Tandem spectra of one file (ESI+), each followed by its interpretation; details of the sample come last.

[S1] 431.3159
395.295/1.00 <C27H39O2+ (2 H2O lost)>
431.316/0.48 <C27H43O4+ precursor>
413.306/0.41 <C27H41O3+ (H2O lost)>
367.300/0.35 <C26H39O+ (CH2O2 + H2O lost)>
97.065/0.28 <C6H9O+>
377.285/0.25 <C27H37O+ (3 H2O lost)>
177.128/0.25 <C12H17O+>
269.191/0.20 <C19H25O+ (C8H18O3 lost)>
297.222/0.13 <C21H29O+ (C6H14O3 lost)>
317.249/0.06 <C21H33O2+ (C6H10O2 lost)>
Level 2: C27H42O4 | [M+H]+ | CC(CCCC(C)C1CCC2C3C(O)CC4=CC(=O)CCC4(C)C3CCC12C)C(=O)O. (Lipids and lipid-like molecules > Steroids and steroid derivatives). Observed at 4.5 min.

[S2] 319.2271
261.185/1.00 <C17H25O2+ (C3H6O lost)>
263.047/0.41
319.227/0.25 <C20H31O3+ precursor>
301.217/0.14 <C20H29O2+ (H2O lost)>
273.222/0.04 <C19H29O+ (CH2O2 lost)>
283.206/0.02
233.154/0.02
The ion is C20H31O3+. Observed at 5.2 min.

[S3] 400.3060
271.155/1.00 <C14H23O5+ (C8H19N lost)>
165.091/0.39 <C10H13O2+>
121.065/0.29 <C8H9O+>
133.086/0.20
209.118/0.13 <C12H17O3+ (C10H25NO2 lost)>
277.217/0.08
177.112/0.06
233.191/0.04
183.101/0.04
147.081/0.04
The ion is C22H42NO5+. Observed at 6.2 min.

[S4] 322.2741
287.237/1.00 <C20H31O+ (H2O + NH3 lost)>
305.248/0.48 <C20H33O2+ (NH3 lost)>
269.227/0.17 <C20H29+ (2 H2O + NH3 lost)>
182.140/0.08
259.242/0.03
185.132/0.02
Ion C20H36NO2+, likely [M+NH4]+ of C20H32O2; structure open. Observed at 6.8 min.

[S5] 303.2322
303.232/1.00 <C20H31O2+ precursor>
285.222/0.12 <C20H29O+ (H2O lost)>
275.237/0.06 <C19H31O+ (CO lost)>
245.190/0.05 <C17H25O+ (C3H6O lost)>
257.227/0.04 <C19H29+ (CH2O2 lost)>
247.169/0.02 <C16H23O2+ (C4H8 lost)>
267.211/0.01 <C20H27+ (2 H2O lost)>
201.164/0.01 <C15H21+ (C5H10O2 lost)>
123.117/0.01 <C9H15+ (C11H16O2 lost)>
220.971/0.01
Tentative composition C20H31O2+. Observed at 7.1 min.

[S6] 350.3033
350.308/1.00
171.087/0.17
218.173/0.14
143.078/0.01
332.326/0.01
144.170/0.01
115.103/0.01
Not annotated. Observed at 10.8 min.

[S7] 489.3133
377.188/1.00 <C21H30O4P+ (C8H16 lost)>
433.251/0.27 <C25H38O4P+ (C4H8 lost)>
321.126/0.20 <C17H22O4P+ (C12H24 lost)>
489.314/0.02 <C29H46O4P+ precursor>
Ion C29H46O4P+, likely [M+H]+ of C29H45O4P; structure open. Observed at 12.6 min.
Chance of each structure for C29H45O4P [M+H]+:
bis(2,4-ditert-butylphenyl) methyl phosphate, COP(=O)(Oc1ccc(C(C)(C)C)cc1C(C)(C)C)Oc1ccc(C(C)(C)C)cc1C(C)(C)C (37%)
something else (63%)

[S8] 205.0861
149.097/1.00 <C10H13O+ (C2O2 lost)>
159.077/0.13
145.066/0.07 <C10H9O+ (C2H4O2 lost)>
133.054/0.05
182.152/0.04
147.106/0.04
177.055/0.04
174.086/0.04
163.957/0.03
109.080/0.03
The ion is C12H13O3+. Observed at 15.1 min.

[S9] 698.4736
535.474/1.00
557.455/0.97 <C34H62NaO4+ (C2H8NO4P lost)>
164.009/0.92 <C2H8NNaO4P+>
120.966/0.46
655.432/0.23 <C34H65NaO8P+ (C2H5N lost)>
385.176/0.08 <C17H31NaO6P+>
698.474/0.06 <C36H70NNaO8P+ precursor>
429.238/0.05
145.998/0.05 <C2H6NNaO3P+>
575.466/0.04
Ion C36H70NNaO8P+, likely [M+Na]+ of C36H70NO8P; structure open. Likely class: Glycerophospholipids. Observed at 17.9 min.

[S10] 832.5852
184.075/1.00 <C12H10NO+>
731.584/0.05
772.639/0.05
222.070/0.05
815.722/0.03
815.073/0.03
773.657/0.02
phosphatidylcholine; PC 40:7; C48H82NO8P; [M+H]+. Observed at 18.4 min.

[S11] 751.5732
568.507/1.00
692.500/0.39 <C38H72NNaO6P+ (C3H9N lost)>
569.510/0.14
146.982/0.12 <C2H5NaO4P+>
693.505/0.06
751.574/0.03 <C41H81N2NaO6P+ precursor>
528.515/0.03
546.526/0.03
Ion C41H81N2NaO6P+, likely [M+Na]+ of C41H81N2O6P; structure open. Observed at 18.5 min.

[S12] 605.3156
279.115/1.00
271.206/0.57 <C19H27O+>
605.317/0.50 <C33H51O6P2+ precursor>
335.178/0.43
215.143/0.27 <C15H19O+>
223.052/0.24
297.125/0.14
213.164/0.12 <C16H21+>
243.175/0.11 <C17H23O+>
159.081/0.10 <C11H11O+>
C33H50O6P2, seen as [M+H]+. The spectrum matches Bis (2,4-di-tert-butylphenyl) pentaerythritol diphosphite, P1(Oc2ccc(C(C)(C)C)cc2C(C)(C)C)OCC2(CO1)COP(Oc1ccc(C(C)(C)C)cc1C(C)(C)C)OC2 (MSI level 2). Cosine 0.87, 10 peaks. Observed at 20.2 min.

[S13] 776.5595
385.275/1.00
392.293/0.25
294.316/0.19 <C20H40N+>
119.086/0.07 <C9H11+>
91.054/0.06 <C7H7+>
93.070/0.06 <C7H9+>
131.086/0.06 <C10H11+>
184.074/0.06 <C5H15NO4P+>
105.070/0.05 <C8H9+>
133.102/0.05 <C10H13+>
The ion is C45H79NO7P+. Likely class: Glycerophospholipids. Observed at 21.3 min.

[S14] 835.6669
652.601/1.00
776.594/0.39 <C44H84NNaO6P+ (C3H9N lost)>
653.606/0.22
146.982/0.12 <C2H5NaO4P+>
777.599/0.10
835.669/0.03 <C47H93N2NaO6P+ precursor>
612.609/0.03
630.620/0.02
Lipid SM 42:2;O2 (C47H93N2O6P, [M+Na]+); chains and positions are not fixed. Observed at 23.0 min.

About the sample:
Source: Homo sapiens
Acquired on: LTQ Velos ETD
Run details: material: cerebrospinal fluid; clinical group: reference population (no known metabolic disease); method: lipidomics LC-MS/MS positive mode
Dataset: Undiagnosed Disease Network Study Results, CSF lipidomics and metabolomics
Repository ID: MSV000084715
